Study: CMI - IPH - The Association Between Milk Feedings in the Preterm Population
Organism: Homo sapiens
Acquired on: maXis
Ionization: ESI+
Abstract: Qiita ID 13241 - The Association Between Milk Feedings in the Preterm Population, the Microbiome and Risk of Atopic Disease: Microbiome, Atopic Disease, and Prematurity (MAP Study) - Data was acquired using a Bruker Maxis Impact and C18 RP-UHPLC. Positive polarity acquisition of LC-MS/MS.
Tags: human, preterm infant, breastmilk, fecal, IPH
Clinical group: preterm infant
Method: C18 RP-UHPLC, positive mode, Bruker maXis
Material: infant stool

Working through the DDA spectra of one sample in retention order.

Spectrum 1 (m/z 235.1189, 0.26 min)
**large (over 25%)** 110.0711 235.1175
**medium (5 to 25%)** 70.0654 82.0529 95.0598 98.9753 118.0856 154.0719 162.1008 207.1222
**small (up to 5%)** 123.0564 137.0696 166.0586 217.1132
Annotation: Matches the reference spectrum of Cyclo(his-pro). Formula C11H14N4O2, ion [M+H]+, structure O=C1NC(Cc2cnc[nH]2)C(=O)N2CCCC12.
Assigned peaks: m/z 70.0654 C4H8N+; m/z 95.0598 C5H7N2+; m/z 110.0711 C5H8N3+; m/z 235.1175 precursor

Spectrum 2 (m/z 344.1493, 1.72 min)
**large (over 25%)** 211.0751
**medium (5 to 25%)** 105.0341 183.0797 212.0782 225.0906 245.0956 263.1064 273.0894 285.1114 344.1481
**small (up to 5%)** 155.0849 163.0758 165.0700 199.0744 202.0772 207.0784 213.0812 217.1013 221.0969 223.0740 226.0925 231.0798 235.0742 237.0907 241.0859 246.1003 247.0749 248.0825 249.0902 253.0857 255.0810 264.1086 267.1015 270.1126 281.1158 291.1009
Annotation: Tentative composition C19H22NO5+.
Assigned peaks: m/z 105.0341 C7H5O+; m/z 183.0797 C13H11O+; m/z 211.0751 C14H11O2+; m/z 225.0906 C15H13O2+; m/z 245.0956 C18H13O+ (loss of CH9NO4); m/z 249.0902 C17H13O2+ (loss of C2H9NO3); m/z 263.1064 C18H15O2+ (loss of CH7NO3); m/z 285.1114 C17H17O4+ (loss of C2H5NO); m/z 344.1481 precursor

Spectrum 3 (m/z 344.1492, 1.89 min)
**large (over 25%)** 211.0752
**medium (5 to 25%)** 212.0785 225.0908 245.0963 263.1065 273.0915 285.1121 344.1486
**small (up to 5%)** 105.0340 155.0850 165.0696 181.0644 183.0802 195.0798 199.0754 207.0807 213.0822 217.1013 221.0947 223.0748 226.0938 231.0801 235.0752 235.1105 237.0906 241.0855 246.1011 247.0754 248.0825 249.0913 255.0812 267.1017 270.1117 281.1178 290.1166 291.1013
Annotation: Tentative composition C19H22NO5+.
Assigned peaks: m/z 211.0752 C14H11O2+; m/z 225.0908 C15H13O2+; m/z 245.0963 C18H13O+ (loss of CH9NO4); m/z 249.0913 C17H13O2+ (loss of C2H9NO3); m/z 263.1065 C18H15O2+ (loss of CH7NO3); m/z 273.0915 C19H13O2+ (loss of H9NO3); m/z 285.1121 C17H17O4+ (loss of C2H5NO); m/z 344.1486 precursor

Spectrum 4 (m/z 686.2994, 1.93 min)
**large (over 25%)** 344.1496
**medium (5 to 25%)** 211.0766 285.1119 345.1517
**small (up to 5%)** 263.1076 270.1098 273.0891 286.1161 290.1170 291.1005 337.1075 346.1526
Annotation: Not annotated.

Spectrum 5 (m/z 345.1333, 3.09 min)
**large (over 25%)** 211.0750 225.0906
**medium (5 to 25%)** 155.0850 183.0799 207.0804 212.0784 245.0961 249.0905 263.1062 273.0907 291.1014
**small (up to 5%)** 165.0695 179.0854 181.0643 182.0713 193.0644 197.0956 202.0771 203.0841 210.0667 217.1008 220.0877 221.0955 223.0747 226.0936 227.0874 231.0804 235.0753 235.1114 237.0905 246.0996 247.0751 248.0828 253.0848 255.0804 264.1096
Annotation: Ion C19H21O6+, likely [M+H]+ of C19H20O6; structure open.
Ranked candidates for C19H20O6 [M+H]+: carpinontriol B, O=C1CCc2ccc(O)c(c2)-c2cc(ccc2O)CC(O)C(O)C1O 14%; Carpinontriol A, O=C1CC(O)C(O)Cc2ccc(O)c(c2)-c2cc(ccc2O)CC1O 11%; O=C1CC(O)Cc2ccc(O)c(c2)-c2cc(ccc2O)CC(O)C1O 5%; something else 70%
Assigned peaks: m/z 155.0850 C12H11+; m/z 165.0695 C13H9+; m/z 183.0799 C13H11O+; m/z 207.0804 C15H11O+; m/z 211.0750 C14H11O2+; m/z 223.0747 C15H11O2+; m/z 225.0906 C15H13O2+; m/z 245.0961 C18H13O+; m/z 249.0905 C17H13O2+ (loss of C2H8O4); m/z 255.0804 C19H11O+ (loss of H10O5); m/z 263.1062 C18H15O2+ (loss of CH6O4); m/z 273.0907 C19H13O2+ (loss of H8O4); m/z 291.1014 C19H15O3+ (loss of 3 H2O)

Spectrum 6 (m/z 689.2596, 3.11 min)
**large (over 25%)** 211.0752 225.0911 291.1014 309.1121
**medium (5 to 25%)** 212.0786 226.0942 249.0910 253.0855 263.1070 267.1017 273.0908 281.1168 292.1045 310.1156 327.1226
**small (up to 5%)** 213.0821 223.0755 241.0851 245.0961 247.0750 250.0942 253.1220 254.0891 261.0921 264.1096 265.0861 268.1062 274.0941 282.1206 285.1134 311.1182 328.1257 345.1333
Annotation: The ion is C38H41O12+.
Ranked candidates for C19H20O6 [2M+H]+: carpinontriol B, O=C1CCc2ccc(O)c(c2)-c2cc(ccc2O)CC(O)C(O)C1O 27%; Carpinontriol A, O=C1CC(O)C(O)Cc2ccc(O)c(c2)-c2cc(ccc2O)CC1O 15%; O=C1CC(O)Cc2ccc(O)c(c2)-c2cc(ccc2O)CC(O)C1O 4%; something else 54%
Assigned peaks: m/z 211.0752 C14H11O2+; m/z 225.0911 C15H13O2+; m/z 249.0910 C17H13O2+; m/z 253.0855 C16H13O3+; m/z 263.1070 C18H15O2+; m/z 267.1017 C17H15O3+; m/z 273.0908 C19H13O2+; m/z 281.1168 C18H17O3+; m/z 291.1014 C19H15O3+; m/z 309.1121 C19H17O4+; m/z 327.1226 C19H19O5+

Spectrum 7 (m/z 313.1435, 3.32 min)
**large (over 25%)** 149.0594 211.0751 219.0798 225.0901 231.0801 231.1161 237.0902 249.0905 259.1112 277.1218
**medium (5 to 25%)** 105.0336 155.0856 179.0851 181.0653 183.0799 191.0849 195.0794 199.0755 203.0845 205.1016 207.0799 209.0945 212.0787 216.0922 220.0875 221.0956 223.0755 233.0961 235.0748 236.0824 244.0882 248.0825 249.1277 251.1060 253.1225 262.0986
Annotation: Ion C19H21O4+, likely [M+H]+ of C19H20O4; structure open.
Ranked candidates for C19H20O4 [M+H]+: O=C1CCc2ccc(O)c(c2)-c2cc(ccc2O)CCC(O)C1 6%; O=C1CCCCc2ccc(O)c(c2)-c2cc(ccc2O)CC1O 5%; something else 89%
Assigned peaks: m/z 105.0336 C7H5O+; m/z 149.0594 C9H9O2+; m/z 155.0856 C12H11+; m/z 179.0851 C14H11+; m/z 181.0653 C13H9O+; m/z 183.0799 C13H11O+; m/z 191.0849 C15H11+; m/z 199.0755 C13H11O2+; m/z 203.0845 C16H11+; m/z 205.1016 C16H13+; m/z 207.0799 C15H11O+; m/z 211.0751 C14H11O2+; m/z 219.0798 C16H11O+ (loss of C3H10O3); m/z 220.0875 C16H12O+•; m/z 221.0956 C16H13O+ (loss of C3H8O3); m/z 223.0755 C15H11O2+ (loss of C4H10O2); m/z 225.0901 C15H13O2+ (loss of C4H8O2); m/z 231.0801 C17H11O+ (loss of C2H10O3); m/z 231.1161 C18H15+ (loss of CH6O4); m/z 233.0961 C17H13O+ (loss of C2H8O3); m/z 235.0748 C16H11O2+ (loss of C3H10O2); m/z 236.0824 C16H12O2+•; m/z 237.0902 C16H13O2+ (loss of C3H8O2); m/z 244.0882 C18H12O+•; m/z 248.0825 C17H12O2+•; m/z 249.0905 C17H13O2+ (loss of C2H8O2); m/z 249.1277 C18H17O+ (loss of CH2O2 + H2O); m/z 251.1060 C17H15O2+ (loss of C2H6O2); m/z 253.1225 C17H17O2+ (loss of C2H4O2); m/z 259.1112 C19H15O+ (loss of 3 H2O); m/z 262.0986 C18H14O2+•; m/z 277.1218 C19H17O2+ (loss of 2 H2O)

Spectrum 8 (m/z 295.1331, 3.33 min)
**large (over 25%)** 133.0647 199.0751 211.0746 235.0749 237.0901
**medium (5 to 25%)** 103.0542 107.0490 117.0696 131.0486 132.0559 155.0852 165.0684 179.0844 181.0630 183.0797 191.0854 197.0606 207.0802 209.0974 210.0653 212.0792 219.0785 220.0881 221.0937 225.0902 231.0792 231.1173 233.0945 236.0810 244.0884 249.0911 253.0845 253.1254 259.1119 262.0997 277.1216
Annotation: Ion C19H19O3+, likely [M+H]+ of C19H18O3; structure open.
Ranked candidates for C19H18O3 [M+H]+: O=C1C=CCCc2ccc(O)c(c2)-c2cc(ccc2O)CC1 7%; O=C1C=CCCc2ccc(cc2)Oc2cc(ccc2O)CC1 (in silico) 3%; something else 90%
Assigned peaks: m/z 103.0542 C8H7+; m/z 107.0490 C7H7O+; m/z 117.0696 C9H9+; m/z 131.0486 C9H7O+; m/z 133.0647 C9H9O+; m/z 155.0852 C12H11+; m/z 183.0797 C13H11O+; m/z 191.0854 C15H11+; m/z 197.0606 C13H9O2+ (loss of C6H10O); m/z 199.0751 C13H11O2+ (loss of C6H8O); m/z 207.0802 C15H11O+ (loss of C4H8O2); m/z 211.0746 C14H11O2+ (loss of C5H8O); m/z 220.0881 C16H12O+•; m/z 225.0902 C15H13O2+ (loss of C4H6O); m/z 231.1173 C18H15+ (loss of CH2O2 + H2O); m/z 235.0749 C16H11O2+ (loss of C3H8O); m/z 237.0901 C16H13O2+ (loss of C3H6O); m/z 249.0911 C17H13O2+ (loss of C2H6O); m/z 259.1119 C19H15O+ (loss of 2 H2O); m/z 262.0997 C18H14O2+•; m/z 277.1216 C19H17O2+ (loss of H2O)

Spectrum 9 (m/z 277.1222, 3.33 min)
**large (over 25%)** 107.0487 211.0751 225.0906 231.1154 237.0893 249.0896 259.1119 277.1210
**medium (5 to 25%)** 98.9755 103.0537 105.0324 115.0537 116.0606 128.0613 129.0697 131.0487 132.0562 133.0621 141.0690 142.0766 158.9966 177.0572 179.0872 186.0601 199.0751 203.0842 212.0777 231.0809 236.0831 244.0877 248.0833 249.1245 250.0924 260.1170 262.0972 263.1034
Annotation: The ion is C19H17O2+.
Assigned peaks: m/z 103.0537 C8H7+; m/z 107.0487 C7H7O+; m/z 115.0537 C9H7+; m/z 129.0697 C10H9+; m/z 131.0487 C9H7O+; m/z 132.0562 C9H8O+•; m/z 141.0690 C11H9+; m/z 199.0751 C13H11O2+ (loss of C6H6); m/z 211.0751 C14H11O2+ (loss of C5H6); m/z 225.0906 C15H13O2+ (loss of C4H4); m/z 231.0809 C17H11O+ (loss of C2H6O); m/z 236.0831 C16H12O2+•; m/z 244.0877 C18H12O+•; m/z 259.1119 C19H15O+ (loss of H2O); m/z 277.1210 precursor

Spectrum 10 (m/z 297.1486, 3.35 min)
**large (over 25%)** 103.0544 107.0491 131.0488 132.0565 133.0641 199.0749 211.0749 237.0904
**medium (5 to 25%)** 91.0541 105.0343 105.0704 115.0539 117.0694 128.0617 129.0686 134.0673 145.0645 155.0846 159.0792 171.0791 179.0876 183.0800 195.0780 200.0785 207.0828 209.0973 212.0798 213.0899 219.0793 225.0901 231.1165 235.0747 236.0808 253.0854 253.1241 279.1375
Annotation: Ion C19H21O3+, likely [M+H]+ of C19H20O3; structure open.
Ranked candidates for C19H20O3 [M+H]+: acerogenin C, O=C1CCCCc2ccc(O)c(c2)Oc2ccc(cc2)CC1 16%; Acerogenin L, O=C1CCCCc2ccc(cc2)Oc2cc(ccc2O)CC1 11%; something else 73%
Assigned peaks: m/z 91.0541 C7H7+; m/z 103.0544 C8H7+; m/z 105.0343 C7H5O+; m/z 105.0704 C8H9+; m/z 107.0491 C7H7O+; m/z 115.0539 C9H7+; m/z 117.0694 C9H9+; m/z 131.0488 C9H7O+; m/z 132.0565 C9H8O+•; m/z 133.0641 C9H9O+; m/z 145.0645 C10H9O+; m/z 155.0846 C12H11+; m/z 183.0800 C13H11O+; m/z 199.0749 C13H11O2+ (loss of C6H10O); m/z 211.0749 C14H11O2+ (loss of C5H10O); m/z 225.0901 C15H13O2+ (loss of C4H8O); m/z 231.1165 C18H15+ (loss of CH6O3); m/z 235.0747 C16H11O2+ (loss of C3H10O); m/z 237.0904 C16H13O2+ (loss of C3H8O); m/z 253.0854 C16H13O3+ (loss of C3H8); m/z 279.1375 C19H19O2+ (loss of H2O)

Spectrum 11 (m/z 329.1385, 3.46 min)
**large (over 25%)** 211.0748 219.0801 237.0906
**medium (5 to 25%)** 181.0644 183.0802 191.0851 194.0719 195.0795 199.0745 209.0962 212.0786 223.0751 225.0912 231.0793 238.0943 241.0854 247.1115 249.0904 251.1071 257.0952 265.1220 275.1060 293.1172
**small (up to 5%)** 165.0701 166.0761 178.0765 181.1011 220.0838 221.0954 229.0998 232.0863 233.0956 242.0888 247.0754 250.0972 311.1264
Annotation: The ion is C19H21O5+.
Assigned peaks: m/z 165.0701 C13H9+; m/z 181.0644 C13H9O+; m/z 183.0802 C13H11O+; m/z 191.0851 C15H11+; m/z 195.0795 C14H11O+; m/z 199.0745 C13H11O2+; m/z 209.0962 C15H13O+; m/z 211.0748 C14H11O2+; m/z 219.0801 C16H11O+; m/z 223.0751 C15H11O2+; m/z 225.0912 C15H13O2+; m/z 237.0906 C16H13O2+ (loss of C3H8O3); m/z 241.0854 C15H13O3+ (loss of C4H8O2); m/z 247.1115 C18H15O+ (loss of CH6O4); m/z 249.0904 C17H13O2+ (loss of C2H8O3); m/z 251.1071 C17H15O2+ (loss of C2H6O3); m/z 257.0952 C19H13O+ (loss of H8O4); m/z 265.1220 C18H17O2+ (loss of CH2O2 + H2O); m/z 275.1060 C19H15O2+ (loss of 3 H2O); m/z 293.1172 C19H17O3+ (loss of 2 H2O)

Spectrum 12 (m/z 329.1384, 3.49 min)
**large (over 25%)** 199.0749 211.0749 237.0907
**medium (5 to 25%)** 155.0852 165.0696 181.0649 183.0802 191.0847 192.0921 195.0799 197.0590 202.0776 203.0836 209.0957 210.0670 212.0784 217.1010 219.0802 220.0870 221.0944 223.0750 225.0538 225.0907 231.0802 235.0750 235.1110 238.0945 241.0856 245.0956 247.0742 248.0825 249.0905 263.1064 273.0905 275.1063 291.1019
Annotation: Ion C19H21O5+, likely [M+H]+ of C19H20O5; structure open.
Ranked candidates for C19H20O5 [M+H]+: O=C1CCc2ccc(O)c(c2)-c2cc(ccc2O)CC(O)C(O)C1 12%; Casuarinondiol, O=C1CCC(O)Cc2ccc(O)c(c2)-c2cc(ccc2O)CC1O 8%; O=C1CCc2ccc(O)c(c2)-c2cc(ccc2O)CC(O)CC1O 6%; something else 74%
Assigned peaks: m/z 155.0852 C12H11+; m/z 165.0696 C13H9+; m/z 181.0649 C13H9O+; m/z 183.0802 C13H11O+; m/z 191.0847 C15H11+; m/z 195.0799 C14H11O+; m/z 197.0590 C13H9O2+; m/z 199.0749 C13H11O2+; m/z 209.0957 C15H13O+; m/z 211.0749 C14H11O2+; m/z 217.1010 C17H13+; m/z 219.0802 C16H11O+; m/z 223.0750 C15H11O2+; m/z 225.0538 C14H9O3+; m/z 225.0907 C15H13O2+; m/z 231.0802 C17H11O+ (loss of C2H10O4); m/z 235.0750 C16H11O2+ (loss of C3H10O3); m/z 235.1110 C17H15O+ (loss of C2H6O4); m/z 237.0907 C16H13O2+ (loss of C3H8O3); m/z 241.0856 C15H13O3+ (loss of C4H8O2); m/z 245.0956 C18H13O+ (loss of CH8O4); m/z 249.0905 C17H13O2+ (loss of C2H8O3); m/z 263.1064 C18H15O2+ (loss of CH6O3); m/z 275.1063 C19H15O2+ (loss of 3 H2O)

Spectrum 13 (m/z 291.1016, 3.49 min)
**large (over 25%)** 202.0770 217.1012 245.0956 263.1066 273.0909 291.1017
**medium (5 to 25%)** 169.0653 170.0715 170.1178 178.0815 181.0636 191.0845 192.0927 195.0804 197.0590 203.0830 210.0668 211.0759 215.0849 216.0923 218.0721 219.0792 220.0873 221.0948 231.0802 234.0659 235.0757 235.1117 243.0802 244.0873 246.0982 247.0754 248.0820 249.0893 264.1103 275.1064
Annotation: The ion is C19H15O3+.
Assigned peaks: m/z 169.0653 C12H9O+; m/z 191.0845 C15H11+; m/z 192.0927 C15H12+•; m/z 195.0804 C14H11O+ (loss of C5H4O2); m/z 197.0590 C13H9O2+ (loss of C6H6O); m/z 202.0770 C16H10+•; m/z 210.0668 C14H10O2+•; m/z 211.0759 C14H11O2+ (loss of C5H4O); m/z 215.0849 C17H11+ (loss of C2H4O3); m/z 217.1012 C17H13+ (loss of C2H2O3); m/z 220.0873 C16H12O+•; m/z 231.0802 C17H11O+ (loss of C2H4O2); m/z 235.0757 C16H11O2+ (loss of C3H4O); m/z 235.1117 C17H15O+ (loss of C2O2); m/z 243.0802 C18H11O+ (loss of CH4O2); m/z 244.0873 C18H12O+•; m/z 245.0956 C18H13O+ (loss of CH2O2); m/z 247.0754 C17H11O2+ (loss of C2H4O); m/z 263.1066 C18H15O2+ (loss of CO); m/z 273.0909 C19H13O2+ (loss of H2O); m/z 291.1017 precursor

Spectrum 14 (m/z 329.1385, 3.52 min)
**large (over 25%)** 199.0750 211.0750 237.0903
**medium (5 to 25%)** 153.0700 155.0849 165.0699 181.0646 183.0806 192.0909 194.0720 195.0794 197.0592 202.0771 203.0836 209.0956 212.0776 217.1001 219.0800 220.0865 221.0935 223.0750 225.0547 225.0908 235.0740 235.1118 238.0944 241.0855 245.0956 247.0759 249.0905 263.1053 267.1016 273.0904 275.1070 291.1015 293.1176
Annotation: Ion C19H21O5+, likely [M+H]+ of C19H20O5; structure open.
Ranked candidates for C19H20O5 [M+H]+: O=C1CCc2ccc(O)c(c2)-c2cc(ccc2O)CC(O)C(O)C1 12%; Casuarinondiol, O=C1CCC(O)Cc2ccc(O)c(c2)-c2cc(ccc2O)CC1O 8%; O=C1CCc2ccc(O)c(c2)-c2cc(ccc2O)CC(O)CC1O 6%; something else 74%
Assigned peaks: m/z 153.0700 C12H9+; m/z 155.0849 C12H11+; m/z 165.0699 C13H9+; m/z 181.0646 C13H9O+; m/z 183.0806 C13H11O+; m/z 197.0592 C13H9O2+; m/z 199.0750 C13H11O2+; m/z 209.0956 C15H13O+; m/z 211.0750 C14H11O2+; m/z 219.0800 C16H11O+; m/z 223.0750 C15H11O2+; m/z 225.0547 C14H9O3+; m/z 225.0908 C15H13O2+; m/z 235.1118 C17H15O+ (loss of C2H6O4); m/z 237.0903 C16H13O2+ (loss of C3H8O3); m/z 241.0855 C15H13O3+ (loss of C4H8O2); m/z 245.0956 C18H13O+ (loss of CH8O4); m/z 247.0759 C17H11O2+ (loss of C2H10O3); m/z 249.0905 C17H13O2+ (loss of C2H8O3); m/z 267.1016 C17H15O3+ (loss of C2H6O2); m/z 275.1070 C19H15O2+ (loss of 3 H2O); m/z 293.1176 C19H17O3+ (loss of 2 H2O)

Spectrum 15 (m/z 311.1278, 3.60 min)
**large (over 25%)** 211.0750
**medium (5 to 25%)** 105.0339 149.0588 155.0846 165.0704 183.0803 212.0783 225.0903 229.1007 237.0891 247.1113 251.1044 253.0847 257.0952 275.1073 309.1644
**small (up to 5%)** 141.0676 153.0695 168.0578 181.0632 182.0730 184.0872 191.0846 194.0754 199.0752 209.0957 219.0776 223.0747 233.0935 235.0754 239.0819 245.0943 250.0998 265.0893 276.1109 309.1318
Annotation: The ion is C19H19O4+. This ion alone may not settle the call.
Assigned peaks: m/z 105.0339 C7H5O+; m/z 149.0588 C9H9O2+; m/z 155.0846 C12H11+; m/z 165.0704 C13H9+; m/z 183.0803 C13H11O+; m/z 199.0752 C13H11O2+; m/z 211.0750 C14H11O2+; m/z 225.0903 C15H13O2+ (loss of C4H6O2); m/z 229.1007 C18H13+ (loss of CH6O4); m/z 247.1113 C18H15O+ (loss of CH2O2 + H2O); m/z 257.0952 C19H13O+ (loss of 3 H2O); m/z 275.1073 C19H15O2+ (loss of 2 H2O)

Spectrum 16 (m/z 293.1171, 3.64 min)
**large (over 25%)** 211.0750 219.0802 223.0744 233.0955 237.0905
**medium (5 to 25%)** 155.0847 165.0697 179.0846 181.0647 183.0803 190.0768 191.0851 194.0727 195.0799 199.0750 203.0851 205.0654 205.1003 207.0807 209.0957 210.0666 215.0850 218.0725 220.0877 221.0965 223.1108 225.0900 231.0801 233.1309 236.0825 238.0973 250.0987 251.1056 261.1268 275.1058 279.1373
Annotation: The ion is C19H17O3+.
Assigned peaks: m/z 155.0847 C12H11+; m/z 165.0697 C13H9+; m/z 179.0846 C14H11+; m/z 181.0647 C13H9O+; m/z 183.0803 C13H11O+; m/z 191.0851 C15H11+; m/z 194.0727 C14H10O+•; m/z 195.0799 C14H11O+ (loss of C5H6O2); m/z 199.0750 C13H11O2+ (loss of C6H6O); m/z 203.0851 C16H11+ (loss of C3H6O3); m/z 205.0654 C15H9O+ (loss of C4H8O2); m/z 205.1003 C16H13+ (loss of C3H4O3); m/z 207.0807 C15H11O+ (loss of C4H6O2); m/z 209.0957 C15H13O+ (loss of C4H4O2); m/z 211.0750 C14H11O2+ (loss of C5H6O); m/z 215.0850 C17H11+ (loss of C2H6O3); m/z 219.0802 C16H11O+ (loss of C3H6O2); m/z 221.0965 C16H13O+ (loss of C3H4O2); m/z 223.0744 C15H11O2+ (loss of C4H6O); m/z 223.1108 C16H15O+ (loss of C3H2O2); m/z 225.0900 C15H13O2+ (loss of C4H4O); m/z 231.0801 C17H11O+ (loss of C2H6O2); m/z 233.0955 C17H13O+ (loss of C2H4O2); m/z 236.0825 C16H12O2+•; m/z 237.0905 C16H13O2+ (loss of C3H4O); m/z 250.0987 C17H14O2+•; m/z 275.1058 C19H15O2+ (loss of H2O)

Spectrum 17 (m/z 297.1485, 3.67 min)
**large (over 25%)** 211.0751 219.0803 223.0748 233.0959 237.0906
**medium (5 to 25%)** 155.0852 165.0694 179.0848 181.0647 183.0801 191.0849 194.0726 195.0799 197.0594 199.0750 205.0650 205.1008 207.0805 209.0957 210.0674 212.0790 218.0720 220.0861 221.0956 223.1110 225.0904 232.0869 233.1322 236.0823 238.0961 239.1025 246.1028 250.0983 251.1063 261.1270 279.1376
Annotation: The ion is C19H21O3+.
Assigned peaks: m/z 155.0852 C12H11+; m/z 165.0694 C13H9+; m/z 179.0848 C14H11+; m/z 181.0647 C13H9O+; m/z 183.0801 C13H11O+; m/z 191.0849 C15H11+; m/z 195.0799 C14H11O+; m/z 197.0594 C13H9O2+; m/z 199.0750 C13H11O2+ (loss of C6H10O); m/z 205.1008 C16H13+ (loss of C3H8O3); m/z 207.0805 C15H11O+ (loss of C4H10O2); m/z 209.0957 C15H13O+ (loss of C4H8O2); m/z 210.0674 C14H10O2+•; m/z 211.0751 C14H11O2+ (loss of C5H10O); m/z 219.0803 C16H11O+ (loss of C3H10O2); m/z 221.0956 C16H13O+ (loss of C3H8O2); m/z 223.0748 C15H11O2+ (loss of C4H10O); m/z 223.1110 C16H15O+ (loss of C3H6O2); m/z 225.0904 C15H13O2+ (loss of C4H8O); m/z 233.0959 C17H13O+ (loss of C2H8O2); m/z 233.1322 C18H17+ (loss of CH2O2 + H2O); m/z 237.0906 C16H13O2+ (loss of C3H8O); m/z 251.1063 C17H15O2+ (loss of C2H6O); m/z 261.1270 C19H17O+ (loss of 2 H2O); m/z 279.1376 C19H19O2+ (loss of H2O)

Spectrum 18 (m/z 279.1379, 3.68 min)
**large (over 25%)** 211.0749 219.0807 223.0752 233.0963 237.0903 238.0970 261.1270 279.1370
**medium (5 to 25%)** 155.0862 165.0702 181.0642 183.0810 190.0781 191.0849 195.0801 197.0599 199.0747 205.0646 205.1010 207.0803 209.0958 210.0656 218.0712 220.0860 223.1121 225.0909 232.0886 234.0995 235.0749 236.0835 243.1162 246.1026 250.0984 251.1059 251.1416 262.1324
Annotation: The ion is C19H19O2+.
Assigned peaks: m/z 155.0862 C12H11+; m/z 165.0702 C13H9+; m/z 181.0642 C13H9O+ (loss of C6H10O); m/z 183.0810 C13H11O+ (loss of C6H8O); m/z 191.0849 C15H11+ (loss of C4H8O2); m/z 195.0801 C14H11O+ (loss of C5H8O); m/z 197.0599 C13H9O2+ (loss of C6H10); m/z 199.0747 C13H11O2+ (loss of C6H8); m/z 205.0646 C15H9O+ (loss of C4H10O); m/z 205.1010 C16H13+ (loss of C3H6O2); m/z 207.0803 C15H11O+ (loss of C4H8O); m/z 209.0958 C15H13O+ (loss of C4H6O); m/z 211.0749 C14H11O2+ (loss of C5H8); m/z 219.0807 C16H11O+ (loss of C3H8O); m/z 223.0752 C15H11O2+ (loss of C4H8); m/z 223.1121 C16H15O+ (loss of C3H4O); m/z 225.0909 C15H13O2+ (loss of C4H6); m/z 232.0886 C17H12O+•; m/z 233.0963 C17H13O+ (loss of C2H6O); m/z 235.0749 C16H11O2+ (loss of C3H8); m/z 237.0903 C16H13O2+ (loss of C3H6); m/z 243.1162 C19H15+ (loss of 2 H2O); m/z 250.0984 C17H14O2+•; m/z 251.1059 C17H15O2+ (loss of C2H4); m/z 261.1270 C19H17O+ (loss of H2O); m/z 279.1370 precursor
